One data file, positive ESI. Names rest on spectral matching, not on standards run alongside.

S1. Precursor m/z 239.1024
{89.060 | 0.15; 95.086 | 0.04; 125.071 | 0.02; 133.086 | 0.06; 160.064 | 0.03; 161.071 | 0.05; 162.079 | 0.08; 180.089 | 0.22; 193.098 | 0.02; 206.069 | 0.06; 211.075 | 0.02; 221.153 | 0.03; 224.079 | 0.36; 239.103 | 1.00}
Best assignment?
C11H15N2O4+; most likely C11H14N2O4 as [M+H]+. No structure assigned. Elutes at 3.4 min.
Peak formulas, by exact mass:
  239.103 C11H15N2O4+ precursor
  224.079 C10H12N2O4+•
  206.069 C10H10N2O3+•
  193.098 C10H13N2O2+ (CH2O2 lost)
  180.089 C9H12N2O2+•
  162.079 C9H10N2O+•
  161.071 C9H9N2O+ (C2H6O3 lost)
  125.071 C6H9N2O+
  95.086 C7H11+
  89.060 C4H9O2+

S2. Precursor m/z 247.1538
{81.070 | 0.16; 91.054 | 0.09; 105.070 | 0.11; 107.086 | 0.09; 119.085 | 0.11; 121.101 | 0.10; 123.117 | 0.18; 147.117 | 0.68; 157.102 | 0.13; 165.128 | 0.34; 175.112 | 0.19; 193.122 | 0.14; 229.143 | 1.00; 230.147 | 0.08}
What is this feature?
C12H23O5+; most likely C12H22O5 as [M+H]+. No structure assigned. Elutes at 3.4 min.
Structure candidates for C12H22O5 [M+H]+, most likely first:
  3-hydroxydodecanedioic acid, O=C(O)CCCCCCCCC(O)CC(=O)O, p=0.43
  6-hydroxydodecanedioic acid, O=C(O)CCCCCC(O)CCCCC(=O)O, p=0.08
  5-hydroxydodecanedioic acid, O=C(O)CCCCCCC(O)CCCC(=O)O, p=0.05
  something else, p=0.44
Peak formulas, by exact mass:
  229.143 C12H21O4+ (H2O lost)
  193.122 C12H17O2+ (3 H2O lost)
  175.112 C12H15O+ (H8O4 lost)
  165.128 C11H17O+ (CH6O4 lost)
  157.102 C12H13+ (H10O5 lost)
  147.117 C11H15+
  123.117 C9H15+
  121.101 C9H13+
  119.085 C9H11+
  107.086 C8H11+
  105.070 C8H9+
  91.054 C7H7+
  81.070 C6H9+

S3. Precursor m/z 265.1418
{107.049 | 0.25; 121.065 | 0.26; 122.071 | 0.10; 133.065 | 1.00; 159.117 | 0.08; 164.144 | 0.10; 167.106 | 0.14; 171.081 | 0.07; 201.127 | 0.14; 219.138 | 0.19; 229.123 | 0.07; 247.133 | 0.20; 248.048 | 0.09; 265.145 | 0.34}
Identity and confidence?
Ion formula C15H21O4+; adduct and structure open. Elutes at 3.4 min.
Peak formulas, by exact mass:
  265.145 C15H21O4+ precursor
  247.133 C15H19O3+ (H2O lost)
  229.123 C15H17O2+ (2 H2O lost)
  219.138 C14H19O2+ (CH2O2 lost)
  201.127 C14H17O+ (CH2O2 + H2O lost)
  171.081 C12H11O+ (C3H10O3 lost)
  167.106 C10H15O2+ (C5H6O2 lost)
  159.117 C12H15+
  133.065 C9H9O+
  121.065 C8H9O+
  107.049 C7H7O+

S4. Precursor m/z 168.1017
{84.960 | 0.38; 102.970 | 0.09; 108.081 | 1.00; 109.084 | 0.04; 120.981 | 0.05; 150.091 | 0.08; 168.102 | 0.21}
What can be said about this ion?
C9H14NO2+; most likely C9H13NO2 as [M+H]+. No structure assigned. Elutes at 3.4 min.
Peak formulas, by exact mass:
  168.102 C9H14NO2+ precursor
  150.091 C9H12NO+ (H2O lost)
  108.081 C7H10N+ (C2H4O2 lost)

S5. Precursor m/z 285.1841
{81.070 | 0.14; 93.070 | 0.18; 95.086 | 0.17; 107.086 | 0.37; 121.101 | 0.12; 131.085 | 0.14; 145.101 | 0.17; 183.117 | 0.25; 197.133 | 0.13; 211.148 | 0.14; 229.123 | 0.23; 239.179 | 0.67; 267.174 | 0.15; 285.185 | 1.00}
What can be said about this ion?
Ion formula C19H25O2+; adduct and structure open. Elutes at 3.4 min.
Peak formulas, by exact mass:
  285.185 C19H25O2+ precursor
  267.174 C19H23O+ (H2O lost)
  239.179 C18H23+ (CH2O2 lost)
  229.123 C15H17O2+ (C4H8 lost)
  211.148 C16H19+ (C3H6O2 lost)
  197.133 C15H17+ (C4H8O2 lost)
  183.117 C14H15+
  145.101 C11H13+
  131.085 C10H11+
  121.101 C9H13+
  107.086 C8H11+
  95.086 C7H11+
  93.070 C7H9+
  81.070 C6H9+

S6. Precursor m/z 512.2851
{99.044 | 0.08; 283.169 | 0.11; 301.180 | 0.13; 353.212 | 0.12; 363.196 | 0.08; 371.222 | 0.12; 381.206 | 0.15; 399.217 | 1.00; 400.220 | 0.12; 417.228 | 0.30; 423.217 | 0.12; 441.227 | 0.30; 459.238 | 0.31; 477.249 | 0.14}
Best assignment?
C26H42NO9+; most likely C26H38O9 as [M+NH4]+. No structure assigned. Elutes at 3.5 min.
Peak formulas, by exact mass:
  477.249 C26H37O8+ (H2O + NH3 lost)
  459.238 C26H35O7+ (2 H2O + NH3 lost)
  441.227 C26H33O6+ (H9NO3 lost)
  423.217 C26H31O5+ (H11NO4 lost)
  417.228 C24H33O6+ (C2H9NO3 lost)
  399.217 C24H31O5+
  381.206 C24H29O4+
  371.222 C23H31O4+
  363.196 C24H27O3+
  353.212 C23H29O3+
  301.180 C19H25O3+
  99.044 C5H7O2+

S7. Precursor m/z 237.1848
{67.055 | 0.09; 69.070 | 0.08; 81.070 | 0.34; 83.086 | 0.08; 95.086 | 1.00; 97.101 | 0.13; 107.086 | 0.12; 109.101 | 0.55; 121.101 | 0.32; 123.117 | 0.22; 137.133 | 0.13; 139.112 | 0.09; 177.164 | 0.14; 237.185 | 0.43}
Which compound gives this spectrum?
Ion formula C15H25O2+; adduct and structure open. Elutes at 3.5 min.
Peak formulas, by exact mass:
  237.185 C15H25O2+ precursor
  177.164 C13H21+ (C2H4O2 lost)
  139.112 C9H15O+ (C6H10O lost)
  137.133 C10H17+
  123.117 C9H15+
  121.101 C9H13+
  109.101 C8H13+
  107.086 C8H11+
  97.101 C7H13+
  95.086 C7H11+
  83.086 C6H11+
  81.070 C6H9+
  69.070 C5H9+
  67.055 C5H7+

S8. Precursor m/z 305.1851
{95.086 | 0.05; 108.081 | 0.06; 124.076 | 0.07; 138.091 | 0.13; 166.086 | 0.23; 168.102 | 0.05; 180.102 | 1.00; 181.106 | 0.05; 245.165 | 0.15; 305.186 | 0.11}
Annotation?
Ion formula C17H25N2O3+; adduct and structure open. Elutes at 3.5 min.
Peak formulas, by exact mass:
  305.186 C17H25N2O3+ precursor
  245.165 C15H21N2O+ (C2H4O2 lost)
  180.102 C10H14NO2+
  168.102 C9H14NO2+
  166.086 C9H12NO2+
  138.091 C8H12NO+
  124.076 C7H10NO+
  108.081 C7H10N+
  95.086 C7H11+

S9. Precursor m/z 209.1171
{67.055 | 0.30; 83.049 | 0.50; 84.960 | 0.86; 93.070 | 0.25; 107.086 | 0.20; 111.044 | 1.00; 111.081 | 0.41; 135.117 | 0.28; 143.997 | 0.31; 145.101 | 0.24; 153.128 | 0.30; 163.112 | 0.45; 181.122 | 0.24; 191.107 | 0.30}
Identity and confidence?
Ion formula C12H17O3+; adduct and structure open. May be an in-source fragment. Elutes at 3.5 min.
Peak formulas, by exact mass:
  191.107 C12H15O2+ (H2O lost)
  181.122 C11H17O2+ (CO lost)
  163.112 C11H15O+ (CH2O2 lost)
  153.128 C10H17O+ (C2O2 lost)
  145.101 C11H13+ (CH2O2 + H2O lost)
  135.117 C10H15+ (C2H2O3 lost)
  111.081 C7H11O+ (C5H6O2 lost)
  111.044 C6H7O2+ (C6H10O lost)
  107.086 C8H11+
  93.070 C7H9+
  83.049 C5H7O+
  67.055 C5H7+

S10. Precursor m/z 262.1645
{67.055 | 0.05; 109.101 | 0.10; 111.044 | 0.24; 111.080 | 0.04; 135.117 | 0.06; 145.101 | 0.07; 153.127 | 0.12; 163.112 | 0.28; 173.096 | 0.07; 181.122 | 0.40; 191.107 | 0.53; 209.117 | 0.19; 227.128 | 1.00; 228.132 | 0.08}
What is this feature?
C12H24NO5+; most likely C12H20O5 as [M+NH4]+. No structure assigned. Elutes at 3.5 min.
Structure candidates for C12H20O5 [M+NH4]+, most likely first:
  4-Oxododecanedioic acid, O=C(O)CCCCCCCC(=O)CCC(=O)O, p=0.30
  6-Oxododecanedioic acid, O=C(O)CCCCCC(=O)CCCCC(=O)O, p=0.04
  something else, p=0.66
Peak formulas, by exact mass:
  227.128 C12H19O4+ (H2O + NH3 lost)
  209.117 C12H17O3+ (2 H2O + NH3 lost)
  191.107 C12H15O2+ (H9NO3 lost)
  181.122 C11H17O2+ (CH7NO3 lost)
  173.096 C12H13O+ (H11NO4 lost)
  163.112 C11H15O+ (CH9NO4 lost)
  153.127 C10H17O+
  145.101 C11H13+
  135.117 C10H15+
  111.080 C7H11O+
  111.044 C6H7O2+
  109.101 C8H13+
  67.055 C5H7+

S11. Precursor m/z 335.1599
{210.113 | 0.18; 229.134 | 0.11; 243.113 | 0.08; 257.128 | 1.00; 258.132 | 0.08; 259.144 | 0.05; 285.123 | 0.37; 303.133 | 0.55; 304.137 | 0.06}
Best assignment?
C17H23N2O5+; most likely C17H22N2O5 as [M+H]+. No structure assigned. Elutes at 3.6 min.
Peak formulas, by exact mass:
  303.133 C16H19N2O4+ (CH4O lost)
  285.123 C16H17N2O3+ (CH6O2 lost)
  259.144 C15H19N2O2+ (C2H4O3 lost)
  257.128 C15H17N2O2+ (C2H6O3 lost)
  243.113 C14H15N2O2+ (C3H8O3 lost)
  229.134 C14H17N2O+
  210.113 C11H16NO3+

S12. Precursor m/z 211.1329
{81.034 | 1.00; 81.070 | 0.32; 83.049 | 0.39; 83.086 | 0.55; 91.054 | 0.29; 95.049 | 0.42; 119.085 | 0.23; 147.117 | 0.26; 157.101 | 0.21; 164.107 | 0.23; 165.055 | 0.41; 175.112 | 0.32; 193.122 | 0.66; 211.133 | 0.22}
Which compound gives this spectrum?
Ion formula C12H19O3+; adduct and structure open. Elutes at 3.6 min.
Peak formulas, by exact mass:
  211.133 C12H19O3+ precursor
  193.122 C12H17O2+ (H2O lost)
  175.112 C12H15O+ (2 H2O lost)
  157.101 C12H13+ (3 H2O lost)
  147.117 C11H15+ (CH2O2 + H2O lost)
  119.085 C9H11+ (C3H8O3 lost)
  95.049 C6H7O+
  91.054 C7H7+
  83.086 C6H11+
  83.049 C5H7O+
  81.070 C6H9+
  81.034 C5H5O+

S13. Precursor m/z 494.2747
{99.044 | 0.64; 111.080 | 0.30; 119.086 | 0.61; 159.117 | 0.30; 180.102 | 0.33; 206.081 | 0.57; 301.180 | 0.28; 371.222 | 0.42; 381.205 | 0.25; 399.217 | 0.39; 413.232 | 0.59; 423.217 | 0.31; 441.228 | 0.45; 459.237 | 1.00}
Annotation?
Ion formula C26H40NO8+; adduct and structure open. Elutes at 3.7 min.
Peak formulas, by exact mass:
  459.237 C26H35O7+ (H2O + NH3 lost)
  441.228 C26H33O6+ (2 H2O + NH3 lost)
  423.217 C26H31O5+ (H9NO3 lost)
  413.232 C25H33O5+ (CH7NO3 lost)
  399.217 C24H31O5+ (C2H9NO3 lost)
  381.205 C24H29O4+
  371.222 C23H31O4+
  301.180 C19H25O3+
  206.081 C11H12NO3+
  180.102 C10H14NO2+
  159.117 C12H15+
  119.086 C9H11+
  111.080 C7H11O+
  99.044 C5H7O2+

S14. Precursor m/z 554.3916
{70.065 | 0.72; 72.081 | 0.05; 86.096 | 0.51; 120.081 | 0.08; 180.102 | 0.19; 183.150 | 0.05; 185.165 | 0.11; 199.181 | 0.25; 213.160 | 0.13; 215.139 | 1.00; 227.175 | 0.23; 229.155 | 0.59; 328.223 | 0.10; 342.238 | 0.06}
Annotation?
C28H52N5O6+; most likely C28H51N5O6 as [M+H]+. No structure assigned. Class: Polypeptides. Elutes at 3.7 min.
Peak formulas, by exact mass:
  342.238 C17H32N3O4+
  328.223 C16H30N3O4+
  229.155 C11H21N2O3+
  227.175 C12H23N2O2+
  215.139 C10H19N2O3+
  213.160 C11H21N2O2+
  199.181 C11H23N2O+
  185.165 C10H21N2O+
  183.150 C10H19N2O+
  180.102 C10H14NO2+
  120.081 C8H10N+
  86.096 C5H12N+
  72.081 C4H10N+
  70.065 C4H8N+

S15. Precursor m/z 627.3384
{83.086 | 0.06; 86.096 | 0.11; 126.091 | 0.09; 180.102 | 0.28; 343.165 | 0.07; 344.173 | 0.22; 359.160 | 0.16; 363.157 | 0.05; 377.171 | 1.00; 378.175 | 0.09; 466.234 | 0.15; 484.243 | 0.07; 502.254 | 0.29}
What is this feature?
C33H47N4O8+; most likely C33H46N4O8 as [M+H]+. No structure assigned. Class: Tetrapyrroles and derivatives. Elutes at 3.8 min.
Peak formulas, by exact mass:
  502.254 C26H36N3O7+
  484.243 C26H34N3O6+
  466.234 C26H32N3O5+
  377.171 C19H25N2O6+
  363.157 C18H23N2O6+
  359.160 C19H23N2O5+
  344.173 C19H24N2O4+•
  343.165 C19H23N2O4+
  180.102 C10H14NO2+
  126.091 C7H12NO+
  86.096 C5H12N+
  83.086 C6H11+

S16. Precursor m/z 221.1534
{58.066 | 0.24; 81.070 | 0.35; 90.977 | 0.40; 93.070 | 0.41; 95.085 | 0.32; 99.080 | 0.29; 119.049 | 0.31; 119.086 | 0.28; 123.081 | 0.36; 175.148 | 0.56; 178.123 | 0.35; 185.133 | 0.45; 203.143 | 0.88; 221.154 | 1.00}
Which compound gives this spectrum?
Ion formula C14H21O2+; adduct and structure open. Elutes at 3.8 min.
Peak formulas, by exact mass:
  221.154 C14H21O2+ precursor
  203.143 C14H19O+ (H2O lost)
  185.133 C14H17+ (2 H2O lost)
  175.148 C13H19+ (CH2O2 lost)
  123.081 C8H11O+ (C6H10O lost)
  119.086 C9H11+
  119.049 C8H7O+
  99.080 C6H11O+
  95.085 C7H11+
  93.070 C7H9+
  81.070 C6H9+

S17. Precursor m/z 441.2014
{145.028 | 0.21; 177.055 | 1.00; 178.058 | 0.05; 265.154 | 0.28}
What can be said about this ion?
Neutral formula C24H28N2O6 ([M+H]+); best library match Diferuloyl putrescine, SMILES COc1cc(C=CC(=O)NCCCCNC(=O)C=Cc2ccc(O)c(OC)c2)ccc1O. Class: Benzenoids / Phenols. Elutes at 3.9 min.
Peak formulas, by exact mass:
  265.154 C14H21N2O3+ from *NCCCCNC(=O)C=Cc1ccc(O)c(OC)c1
  177.055 C10H9O3+ feruloyl acylium
  145.028 C9H5O2+

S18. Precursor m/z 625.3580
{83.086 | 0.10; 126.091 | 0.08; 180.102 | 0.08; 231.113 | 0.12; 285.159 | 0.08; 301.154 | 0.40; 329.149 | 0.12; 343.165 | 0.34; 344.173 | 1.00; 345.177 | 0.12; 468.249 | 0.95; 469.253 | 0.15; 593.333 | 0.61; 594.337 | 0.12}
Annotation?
C34H49N4O7+; most likely C34H48N4O7 as [M+H]+. No structure assigned. Class: Tetrapyrroles and derivatives. Elutes at 3.9 min.
Peak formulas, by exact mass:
  593.333 C33H45N4O6+ (CH4O lost)
  468.249 C26H34N3O5+
  344.173 C19H24N2O4+•
  343.165 C19H23N2O4+
  329.149 C18H21N2O4+
  301.154 C17H21N2O3+
  285.159 C17H21N2O2+
  231.113 C13H15N2O2+
  180.102 C10H14NO2+
  126.091 C7H12NO+
  83.086 C6H11+

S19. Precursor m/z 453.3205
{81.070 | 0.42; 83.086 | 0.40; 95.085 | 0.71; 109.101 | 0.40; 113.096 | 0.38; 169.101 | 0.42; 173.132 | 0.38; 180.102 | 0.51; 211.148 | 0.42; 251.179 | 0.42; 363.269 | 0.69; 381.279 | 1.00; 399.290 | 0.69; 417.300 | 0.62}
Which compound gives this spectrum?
Ion formula C26H45O6+; adduct and structure open. Class: Steroids and steroid derivatives. Elutes at 3.9 min.
Peak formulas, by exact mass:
  417.300 C26H41O4+ (2 H2O lost)
  399.290 C26H39O3+ (3 H2O lost)
  381.279 C26H37O2+ (H8O4 lost)
  363.269 C26H35O+ (H10O5 lost)
  211.148 C16H19+
  173.132 C13H17+
  169.101 C13H13+
  113.096 C7H13O+
  109.101 C8H13+
  95.085 C7H11+
  83.086 C6H11+
  81.070 C6H9+

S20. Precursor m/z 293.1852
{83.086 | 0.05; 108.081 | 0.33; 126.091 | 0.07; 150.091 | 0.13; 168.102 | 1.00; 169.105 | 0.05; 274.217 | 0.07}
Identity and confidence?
Ion formula C16H25N2O3+; adduct and structure open. Elutes at 3.9 min.
Peak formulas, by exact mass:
  168.102 C9H14NO2+
  150.091 C9H12NO+
  126.091 C7H12NO+
  108.081 C7H10N+
  83.086 C6H11+

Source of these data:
Organism: Homo sapiens
MS platform: Q Exactive
Run details: material: stool; treatment: stored dry (no buffer); method: C18 RP UHPLC positive, Q Exactive
Dataset: Neurogerm Core buffer-stored samples.
Accession: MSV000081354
